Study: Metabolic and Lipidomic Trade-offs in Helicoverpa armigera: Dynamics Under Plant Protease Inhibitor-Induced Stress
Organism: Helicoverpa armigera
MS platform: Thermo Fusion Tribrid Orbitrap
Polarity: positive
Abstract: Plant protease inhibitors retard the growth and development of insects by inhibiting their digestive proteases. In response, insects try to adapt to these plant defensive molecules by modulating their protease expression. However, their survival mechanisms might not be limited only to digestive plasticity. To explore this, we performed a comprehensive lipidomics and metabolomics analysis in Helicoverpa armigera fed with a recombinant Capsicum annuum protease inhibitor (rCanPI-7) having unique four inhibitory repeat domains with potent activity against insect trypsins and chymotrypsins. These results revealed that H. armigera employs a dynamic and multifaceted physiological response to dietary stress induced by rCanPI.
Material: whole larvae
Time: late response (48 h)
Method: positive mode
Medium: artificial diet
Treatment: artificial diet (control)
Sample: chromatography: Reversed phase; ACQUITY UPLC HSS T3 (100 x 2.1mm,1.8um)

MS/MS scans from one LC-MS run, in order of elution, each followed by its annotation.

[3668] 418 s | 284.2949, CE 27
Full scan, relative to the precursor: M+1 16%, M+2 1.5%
102.0904 <1> "C5H12NO+ (C13H26 lost)"
116.1063 <1> "C6H14NO+ (C12H24 lost)"
130.1219 <1> "C7H16NO+ (C11H22 lost)"
284.2925 <100> "precursor"
ID: C18H38NO+; most likely C18H37NO as [M+H]+. No structure assigned. Likely class: Fatty Acyls. (p = 0.91).
Structure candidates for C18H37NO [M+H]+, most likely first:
N,N-dimethylhexadecanamide, CCCCCCCCCCCCCCCC(=O)N(C)C 0.13
Dodecanamide, N-hexyl-, CCCCCCCCCCCC(=O)NCCCCCC 0.04
N-butyltetradecanamide, CCCCCCCCCCCCCC(=O)NCCCC 0.03
N-methylheptadecanamide, CCCCCCCCCCCCCCCCC(=O)NC 0.03
something else 0.77

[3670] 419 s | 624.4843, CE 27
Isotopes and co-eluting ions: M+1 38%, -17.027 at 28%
81.0694 <53> "C6H9+"
95.0850 <78> "C7H11+"
109.1004 <46> "C8H13+"
121.1003 <20> "C9H13+"
123.1161 <50> "C9H15+"
125.0953 <21> "C8H13O+"
135.1159 <18> "C10H15+"
137.1314 <22> "C10H17+"
149.1313 <22> "C11H17+"
151.1107 <19> "C10H15O+"
161.1312 <24> "C12H17+"
173.1310 <25> "C13H17+"
189.1108 <19> "C9H17O4+"
226.9499 <29>
277.2138 <54> "C18H29O2+"
279.2298 <100> "C18H31O2+"
293.2084 <20> "C18H29O3+"
294.9042 <24>
ID: Tentative composition C36H66NO7+. (p = 0.69)

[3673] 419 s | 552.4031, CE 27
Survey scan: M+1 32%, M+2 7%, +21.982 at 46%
86.0959 <3>
104.1064 <19> "C5H14NO+"
124.9990 <1>
142.9376 <13>
184.0720 <100> "C5H15NO4P+"
258.1080 <1>
534.3860 <5>
552.3989 <9> "precursor"
ID: [M+H]+ of LPC 20:0, C28H58NO7P (rule-based lipid annotation). Branching and the place of the chain on the backbone are not determined.

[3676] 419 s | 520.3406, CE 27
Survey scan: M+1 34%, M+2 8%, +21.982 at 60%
86.0958 <2>
89.0592 <1>
104.1063 <6> "C5H14NO+"
133.0850 <2>
177.1114 <1>
184.0720 <100> "C5H15NO4P+"
309.2769 <3>
342.0680 <1>
435.6927 <1>
452.1989 <1>
502.3257 <2>
509.9583 <1>
520.3367 <3> "precursor"
ID: Level 3: LPC 18:2 | C26H50NO7P | [M+H]+.

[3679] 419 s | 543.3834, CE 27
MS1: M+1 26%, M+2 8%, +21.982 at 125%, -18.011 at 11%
95.0847 <4>
102.0365 <4>
104.1062 <4>
131.0629 <6> "C5H11N2S+"
132.0468 <12> "C5H10NOS+"
146.9806 <10>
149.0733 <59> "C5H13N2OS+"
261.1248 <9>
265.2505 <6> "C18H33O+"
294.2768 <17> "C19H36NO+"
319.2607 <10> "C21H35O2+"
336.2642 <5>
336.2871 <100> "C21H38NO2+"
407.4218 <3>
413.3166 <96> "C23H45N2O2S+ (C6H10O3 lost)"
484.2494 <11>
525.3683 <79> "C29H53N2O4S+ (H2O lost)"
ID: C29H55N2O5S+; most likely C29H54N2O5S as [M+H]+. No structure assigned. Likely class: Fatty Acyls. (p = 0.95).
Structure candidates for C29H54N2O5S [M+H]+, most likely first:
CCCCCCCCC=CCCCCCCCC(=O)SCCNC(=O)CCNC(=O)C(O)C(C)(C)CO (in silico) 0.17
something else 0.83

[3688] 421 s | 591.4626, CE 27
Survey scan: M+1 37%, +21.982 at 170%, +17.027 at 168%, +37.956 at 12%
81.0693 <38> "C6H9+"
95.0849 <38> "C7H11+"
97.1004 <33> "C7H13+"
109.1004 <44> "C8H13+"
123.1162 <33> "C9H15+"
125.0951 <52> "C8H13O+"
175.1465 <35> "C13H19+"
189.1106 <44> "C9H17O4+"
277.2141 <87> "C18H29O2+"
303.2662 <32> "C21H35O+"
305.2455 <34> "C20H33O2+"
307.2250 <30> "C19H31O3+"
387.3228 <99> "C26H43O2+"
455.3302 <42>
473.3587 <57> "C30H49O4+ (C6H14O2 lost)"
555.4380 <76> "C36H59O4+ (2 H2O lost)"
573.4478 <100> "C36H61O5+ (H2O lost)"
591.4551 <81> "precursor"
ID: Tentative composition C36H63O6+. (p = 0.81)

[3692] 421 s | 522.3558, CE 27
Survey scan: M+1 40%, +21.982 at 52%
86.0957 <3>
89.0590 <1>
104.1064 <8> "C5H14NO+"
184.0720 <100> "C5H15NO4P+"
244.2259 <3>
462.3384 <4>
504.3402 <4>
522.3493 <4> "precursor"
ID: Fragments are those of a lysophosphatidylcholine. Mass fits LPC 18:1, C26H52NO7P, as [M+H]+.

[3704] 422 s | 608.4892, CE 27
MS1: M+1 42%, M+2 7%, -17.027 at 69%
81.0692 <39> "C6H9+"
93.0692 <40> "C7H9+"
95.0850 <72> "C7H11+"
97.1004 <44> "C7H13+"
121.1003 <52> "C9H13+"
123.1158 <38> "C9H15+"
125.0950 <39> "C8H13O+"
135.1158 <38> "C10H15+"
149.1312 <42> "C11H17+"
277.2144 <100> "C18H29O2+"
279.2292 <59> "C18H31O2+"
307.2243 <38> "C19H31O3+"
319.2616 <49> "C21H35O2+"
387.3228 <69> "C26H43O2+"
401.3383 <53> "C27H45O2+"
461.3585 <37> "C29H49O4+ (C7H17NO2 lost)"
555.4353 <51> "C36H59O4+ (2 H2O + NH3 lost)"
573.4466 <66> "C36H61O5+ (H2O + NH3 lost)"
ID: Tentative composition C36H66NO6+. This ion alone may not settle the call. (p = 0.77)

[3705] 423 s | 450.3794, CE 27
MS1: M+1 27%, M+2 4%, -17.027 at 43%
75.0436 <9> "C3H7O2+"
81.0693 <5> "C6H9+"
83.0850 <3>
85.1005 <5> "C6H13+"
87.0435 <2>
95.0848 <8> "C7H11+"
97.1005 <9> "C7H13+"
109.1004 <8> "C8H13+"
111.1162 <4>
123.1160 <6> "C9H15+"
131.0693 <20> "C6H11O3+"
137.1316 <5> "C10H17+"
267.2660 <20>
283.2600 <4>
285.2763 <4>
341.3022 <100> "C21H41O3+ (C3H11NO3 lost)"
397.1640 <2>
415.3392 <44> "C24H47O5+ (H2O + NH3 lost)"
ID: C24H52NO6+; most likely C24H48O6 as [M+NH4]+. No structure assigned. Likely class: Glycerolipids. (p = 0.99).
Structure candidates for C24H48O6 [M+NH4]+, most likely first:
3-(2,3-Dihydroxypropoxy)-2-hydroxypropyl stearate, CCCCCCCCCCCCCCCCCC(=O)OCC(O)COCC(O)CO 0.49
CCCCCCCCCCCCCCCCCC(=O)OC(CO)COCC(O)CO 0.09
CC(C)CCCCCCCCCCCCCCC(=O)OCC(O)COCC(O)CO 0.07
[2-(2,3-dihydroxypropoxy)-3-hydroxypropyl] octadecanoate, CCCCCCCCCCCCCCCCCC(=O)OCC(CO)OCC(O)CO 0.04
something else 0.31

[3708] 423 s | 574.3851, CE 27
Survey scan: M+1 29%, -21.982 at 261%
86.0960 <8> "C5H12N+"
90.9761 <1>
95.0847 <2>
104.1063 <63> "C5H14NO+"
146.9808 <16> "C2H5NaO4P+"
161.1309 <2>
225.8878 <1>
369.3337 <6> "C23H45O3+"
406.0618 <1>
406.1414 <1>
491.0714 <1>
515.3069 <100> "C25H49NaO7P+ (C3H9N lost)"
530.9002 <1>
556.4376 <1>
574.3783 <14> "precursor"
ID: C28H58NNaO7P+; most likely C28H58NO7P as [M+Na]+. No structure assigned. Likely class: Glycerophospholipids. (p = 0.98)

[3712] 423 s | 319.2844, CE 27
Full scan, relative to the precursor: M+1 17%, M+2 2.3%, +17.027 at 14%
83.0849 <25> "C6H11+"
85.1007 <72> "C6H13+"
89.0590 <7>
95.0848 <7> "C7H11+"
97.1004 <15> "C7H13+"
103.0747 <100> "C5H11O2+"
103.9155 <7>
123.1157 <6> "C9H15+ (C9H24O4 lost)"
147.0797 <7>
274.1834 <7>
ID: C18H39O4+; most likely C18H38O4 as [M+H]+. No structure assigned. Likely class: Organooxygen compounds. (p = 0.95).
Structure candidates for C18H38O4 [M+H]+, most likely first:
1-[2-[2-(2-methoxyethoxy)ethoxy]ethoxy]undecane, CCCCCCCCCCCOCCOCCOCCOC 0.11
something else 0.89

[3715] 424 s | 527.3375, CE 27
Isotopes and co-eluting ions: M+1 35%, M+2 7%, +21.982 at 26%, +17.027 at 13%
91.0536 <5> "C7H7+"
105.0691 <2>
133.1003 <100> "C10H13+"
147.0794 <4> "C10H11O+"
153.0900 <2>
ID: C32H47O6+; most likely C32H46O6 as [M+H]+. No structure assigned. (p = 0.78)

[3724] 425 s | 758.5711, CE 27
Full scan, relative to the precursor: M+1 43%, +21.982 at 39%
86.0957 <3>
124.9989 <1>
184.0720 <100> "C5H15NO4P+"
299.0581 <2>
390.8641 <1>
406.0966 <2>
406.1292 <1>
406.1587 <2>
423.7545 <1>
623.6824 <1>
ID: phosphatidylcholine; PC 34:2; C42H80NO8P; [M+H]+. Sum composition; the individual chains are not resolved.

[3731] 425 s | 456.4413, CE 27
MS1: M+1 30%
85.0280 <1>
88.0753 <1>
102.0908 <1>
227.1991 <5> "C14H27O2+"
228.2306 <41> "C14H30NO+"
246.2411 <2> "C14H32NO2+"
255.2301 <34> "C16H31O2+"
256.2617 <7> "C16H34NO+"
456.4380 <100> "precursor"
ID: Tentative composition C28H58NO3+. (p = 0.72)

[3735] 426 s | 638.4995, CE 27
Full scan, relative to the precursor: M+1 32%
81.0695 <31> "C6H9+"
93.0691 <19> "C7H9+"
95.0849 <34> "C7H11+"
99.0796 <19> "C6H11O+"
107.0846 <19> "C8H11+"
109.1004 <21> "C8H13+"
119.0844 <19> "C9H11+"
121.1001 <25> "C9H13+"
125.0953 <38> "C8H13O+"
133.1002 <26> "C10H13+"
151.1106 <23> "C10H15O+"
161.1312 <32> "C12H17+"
203.1262 <24> "C10H19O4+"
259.2039 <22> "C18H27O+"
277.2143 <100> "C18H29O2+"
293.2088 <26> "C18H29O3+"
603.4577 <18> "C37H63O6+ (H2O + NH3 lost)"
638.5015 <29> "precursor"
ID: Tentative composition C37H68NO7+. (p = 0.79)

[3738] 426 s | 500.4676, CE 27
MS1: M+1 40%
144.9133 <1>
158.9628 <1>
200.1994 <6> "C12H26NO+"
228.2307 <1>
239.8921 <1>
244.2253 <19> "C14H30NO2+"
255.2300 <2> "C16H31O2+"
259.1360 <1>
272.2567 <1> "C16H34NO2+"
283.2609 <19> "C18H35O2+"
372.9751 <1>
379.7462 <1>
416.9552 <1>
438.4264 <3> "C28H56NO2+ (C2H6O2 lost)"
500.4637 <100> "precursor"
ID: Tentative composition C30H62NO4+. (p = 0.74)

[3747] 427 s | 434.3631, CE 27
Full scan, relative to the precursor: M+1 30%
81.0695 <38> "C6H9+"
93.0694 <16> "C7H9+"
95.0851 <44> "C7H11+"
107.0850 <31> "C8H11+"
109.1006 <100> "C8H13+"
119.0849 <21> "C9H11+"
121.1005 <40> "C9H13+"
123.1161 <31> "C9H15+"
127.1110 <27> "C8H15O+"
133.1004 <20> "C10H13+"
135.1160 <29> "C10H15+"
137.1317 <13> "C10H17+"
147.1159 <24> "C11H15+"
149.1315 <30> "C11H17+"
159.1158 <16> "C12H15+"
161.1315 <19> "C12H17+"
163.1471 <14> "C12H19+"
175.1470 <14> "C13H19+"
ID: C27H48NO3+; most likely C27H44O3 as [M+NH4]+. No structure assigned. Likely class: Prenol lipids. (p = 0.75).
Structure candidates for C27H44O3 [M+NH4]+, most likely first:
Secalciferol, C=C1CCC(O)CC1=CC=C1CCCC2(C)C1CCC2C(C)CCC(O)C(C)(C)O 0.11
something else 0.89

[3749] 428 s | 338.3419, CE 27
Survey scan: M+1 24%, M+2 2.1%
81.0694 <47> "C6H9+"
83.0850 <88> "C6H11+"
95.0850 <71> "C7H11+"
97.1006 <100> "C7H13+"
100.0750 <30> "C5H10NO+"
107.0849 <25> "C8H11+"
109.1005 <51> "C8H13+"
111.0798 <26> "C7H11O+"
111.1161 <56> "C8H15+"
114.0907 <32> "C6H12NO+"
121.1004 <47> "C9H13+"
123.1160 <28> "C9H15+"
135.1159 <64> "C10H15+"
149.1314 <45> "C11H17+ (C11H27NO lost)"
163.1469 <31> "C12H19+ (C10H25NO lost)"
303.3023 <57> "C22H39+ (H2O + NH3 lost)"
321.3125 <49> "C22H41O+ (NH3 lost)"
338.3390 <80> "precursor"
ID: Composition C22H44NO+; not identified further. Likely class: Fatty Acyls. May be an in-source fragment. (p = 1.00)

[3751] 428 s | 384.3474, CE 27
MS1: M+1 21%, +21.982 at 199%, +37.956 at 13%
81.0694 <14> "C6H9+"
83.0851 <23> "C6H11+"
95.0850 <22> "C7H11+"
97.1006 <30> "C7H13+"
100.0752 <8> "C5H10NO+"
109.1005 <17> "C8H13+"
111.0798 <8> "C7H11O+"
111.1161 <18> "C8H15+"
114.0908 <13> "C6H12NO+"
121.1003 <13> "C9H13+"
123.1159 <11> "C9H15+"
128.1061 <10> "C7H14NO+"
135.1159 <20> "C10H15+"
149.1313 <15> "C11H17+"
163.1470 <11> "C12H19+"
303.3024 <40> "C22H39+ (CH7NO3 lost)"
321.3126 <46> "C22H41O+ (CH5NO2 lost)"
338.3391 <100> "C22H44NO+ (CH2O2 lost)"
ID: C23H46NO3+; most likely C23H45NO3 as [M+H]+. No structure assigned. (p = 0.93).
Structure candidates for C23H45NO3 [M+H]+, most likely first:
23-amino-23-oxotricosanoic acid, NC(=O)CCCCCCCCCCCCCCCCCCCCCC(=O)O 0.13
something else 0.87

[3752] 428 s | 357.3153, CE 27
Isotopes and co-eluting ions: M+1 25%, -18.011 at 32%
81.0694 <24> "C6H9+"
93.0694 <11> "C7H9+"
95.0850 <31> "C7H11+"
107.0849 <19> "C8H11+"
109.1005 <100> "C8H13+"
119.0848 <12> "C9H11+"
121.1004 <24> "C9H13+"
123.1160 <21> "C9H15+"
127.1109 <29> "C8H15O+"
133.1003 <12> "C10H13+"
135.1160 <19> "C10H15+"
137.1316 <10> "C10H17+"
147.1159 <14> "C11H15+"
149.1315 <19> "C11H17+"
159.1157 <10> "C12H15+ (C13H26O lost)"
161.1314 <12> "C12H17+ (C13H24O lost)"
163.1470 <11> "C12H19+ (C13H22O lost)"
357.3125 <22> "precursor"
ID: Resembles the [M+H-H2O]+ spectrum of 24(S)-hydroxycholesterol (CC(C)C(O)CCC(C)C1CCC2C3CC=C4CC(O)CCC4(C)C3CCC12C, m/z 385.3465); the precursor differs by -C2H4. Ion formula C25H41O+. The scaffold is a hypothesis.

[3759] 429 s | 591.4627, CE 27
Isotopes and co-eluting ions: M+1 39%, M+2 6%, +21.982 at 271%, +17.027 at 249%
81.0693 <22> "C6H9+"
125.0953 <32> "C8H13O+"
161.1314 <24> "C12H17+"
179.1414 <19> "C12H19O+"
244.8232 <19>
277.2145 <50> "C18H29O2+"
279.2293 <20> "C18H31O2+"
296.8300 <18>
305.2454 <33> "C20H33O2+"
317.2473 <22>
340.0154 <21>
387.3227 <34> "C26H43O2+"
457.3660 <23> "C30H49O3+ (C6H14O3 lost)"
459.3447 <28> "C29H47O4+ (C7H16O2 lost)"
473.3602 <22> "C30H49O4+ (C6H14O2 lost)"
555.4355 <46> "C36H59O4+ (2 H2O lost)"
573.4466 <56> "C36H61O5+ (H2O lost)"
591.4565 <100> "precursor"
ID: Tentative composition C36H63O6+. (p = 0.86)

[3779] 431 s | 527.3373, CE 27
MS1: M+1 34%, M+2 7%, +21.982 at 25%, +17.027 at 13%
91.0537 <5> "C7H7+"
105.0690 <1>
133.1003 <100> "C10H13+"
142.9374 <2>
144.9332 <1>
147.0795 <3>
153.0899 <2>
171.1003 <1>
ID: C32H47O6+; most likely C32H46O6 as [M+H]+. No structure assigned. (p = 0.78)

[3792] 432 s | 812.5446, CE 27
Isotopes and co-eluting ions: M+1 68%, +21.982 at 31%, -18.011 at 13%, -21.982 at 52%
86.0958 <4> "C5H12N+"
104.1064 <1>
113.9709 <1>
124.9990 <2>
184.0719 <100> "C5H15NO4P+"
409.8915 <2>
598.0369 <1>
629.4700 <15> "C32H70O9P+ (C12H9NO lost)"
640.0480 <1>
753.4648 <4> "C41H70O10P+ (C3H9N lost)"
812.5353 <5> "precursor"
ID: Composition C44H79NO10P+; not identified further. Likely class: Glycerophospholipids. (p = 0.97)

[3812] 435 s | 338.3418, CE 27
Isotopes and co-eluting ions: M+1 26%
81.0694 <48> "C6H9+"
83.0851 <83> "C6H11+"
95.0850 <72> "C7H11+"
97.0642 <28> "C6H9O+"
97.1006 <100> "C7H13+"
100.0751 <31> "C5H10NO+"
109.1005 <45> "C8H13+"
111.0798 <32> "C7H11O+"
111.1162 <53> "C8H15+"
114.0908 <36> "C6H12NO+"
121.1004 <50> "C9H13+"
128.1059 <25> "C7H14NO+"
135.1159 <57> "C10H15+"
149.1315 <54> "C11H17+ (C11H27NO lost)"
163.1471 <28> "C12H19+ (C10H25NO lost)"
303.3023 <51> "C22H39+ (H2O + NH3 lost)"
321.3127 <52> "C22H41O+ (NH3 lost)"
338.3390 <77> "precursor"
ID: Composition C22H44NO+; not identified further. Likely class: Fatty Acyls. May be an in-source fragment. (p = 1.00)

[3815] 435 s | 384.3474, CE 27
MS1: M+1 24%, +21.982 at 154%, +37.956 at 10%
81.0695 <14> "C6H9+"
83.0850 <22> "C6H11+"
95.0850 <21> "C7H11+"
97.0642 <8> "C6H9O+"
97.1006 <29> "C7H13+"
109.1005 <15> "C8H13+"
111.1162 <19> "C8H15+"
114.0907 <10> "C6H12NO+"
121.1003 <12> "C9H13+"
123.1161 <11> "C9H15+"
128.1061 <10> "C7H14NO+"
135.1159 <18> "C10H15+"
149.1315 <18> "C11H17+"
163.1470 <12> "C12H19+"
177.1623 <7> "C13H21+"
303.3022 <42> "C22H39+ (CH7NO3 lost)"
321.3127 <44> "C22H41O+ (CH5NO2 lost)"
338.3391 <100> "C22H44NO+ (CH2O2 lost)"
ID: C23H46NO3+; most likely C23H45NO3 as [M+H]+. No structure assigned. (p = 0.93).
Structure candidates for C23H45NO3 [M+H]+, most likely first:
23-amino-23-oxotricosanoic acid, NC(=O)CCCCCCCCCCCCCCCCCCCCCC(=O)O 0.13
something else 0.87

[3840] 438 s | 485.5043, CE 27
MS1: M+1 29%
88.9021 <1>
97.0248 <1>
133.1004 <12> "C10H13+"
145.1096 <1>
200.1991 <2>
228.2305 <8> "C14H30NO+"
253.7253 <1>
256.2615 <100> "C16H34NO+"
263.1845 <1>
273.0014 <1>
284.2920 <7> "C18H38NO+"
312.3238 <2>
351.2491 <1>
405.7026 <1>
485.5006 <15> "precursor"
ID: C30H65N2O2+ fits the precursor and fragments; [M+H]+ of C30H64N2O2. Structure not assigned.

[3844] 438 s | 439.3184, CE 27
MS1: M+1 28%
81.0694 <10> "C6H9+"
83.0099 <6> "C2H4NaO2+"
93.0694 <2>
95.0850 <4>
107.0849 <2>
109.1004 <2>
121.1004 <4>
123.1159 <1>
135.1158 <2>
137.1315 <3>
147.1157 <1>
149.1314 <3>
159.1156 <1>
161.1312 <1>
379.2941 <100> "C25H40NaO+ (C2H4O2 lost)"
439.3149 <49> "precursor"
ID: C27H44NaO3+; most likely C27H44O3 as [M+Na]+. No structure assigned. Likely class: Prenol lipids. (p = 0.95).
Structure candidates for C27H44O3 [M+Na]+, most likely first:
CC(=O)OCC=C(C)CCC=C(C)CCC(=O)C(C)CCC=C(C)CCC=C(C)C 0.20
CC(=O)OCC=C(C)CCC=C(C)C(O)CC=C(C)CCC=C(C)CCC=C(C)C 0.05
something else 0.75

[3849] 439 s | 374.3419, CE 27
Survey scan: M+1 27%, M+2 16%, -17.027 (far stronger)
81.0694 <100> "C6H9+"
83.0486 <17> "C5H7O+"
93.0693 <44> "C7H9+"
95.0850 <94> "C7H11+"
105.0693 <27> "C8H9+"
107.0849 <59> "C8H11+"
109.1005 <97> "C8H13+"
119.0847 <26> "C9H11+"
121.1003 <74> "C9H13+"
123.1159 <42> "C9H15+"
133.1002 <25> "C10H13+"
135.1160 <42> "C10H15+"
137.1315 <21> "C10H17+"
147.1157 <34> "C11H15+"
149.1315 <46> "C11H17+"
159.1155 <26> "C12H15+"
161.1312 <21> "C12H17+"
163.1469 <18> "C12H19+"
ID: Composition C25H44NO+; not identified further. (p = 0.99)

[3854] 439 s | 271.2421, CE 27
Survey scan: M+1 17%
81.0695 <28> "C6H9+ (C14H22 lost)"
95.0850 <36> "C7H11+ (C13H20 lost)"
107.0846 <19> "C8H11+ (C12H20 lost)"
109.1006 <40> "C8H13+ (C12H18 lost)"
119.0846 <21> "C9H11+ (C11H20 lost)"
121.1002 <22> "C9H13+ (C11H18 lost)"
123.1158 <21> "C9H15+ (C11H16 lost)"
135.1157 <17> "C10H15+ (C10H16 lost)"
147.1155 <24> "C11H15+ (C9H16 lost)"
149.1312 <17> "C11H17+ (C9H14 lost)"
159.1154 <20> "C12H15+ (C8H16 lost)"
161.1313 <23> "C12H17+ (C8H14 lost)"
173.1310 <20> "C13H17+ (C7H14 lost)"
175.1469 <21> "C13H19+ (C7H12 lost)"
187.1466 <17> "C14H19+ (C6H12 lost)"
201.1619 <18> "C15H21+ (C5H10 lost)"
215.1777 <35> "C16H23+ (C4H8 lost)"
271.2399 <100> "precursor"
ID: Composition C20H31+; not identified further. (p = 1.00)
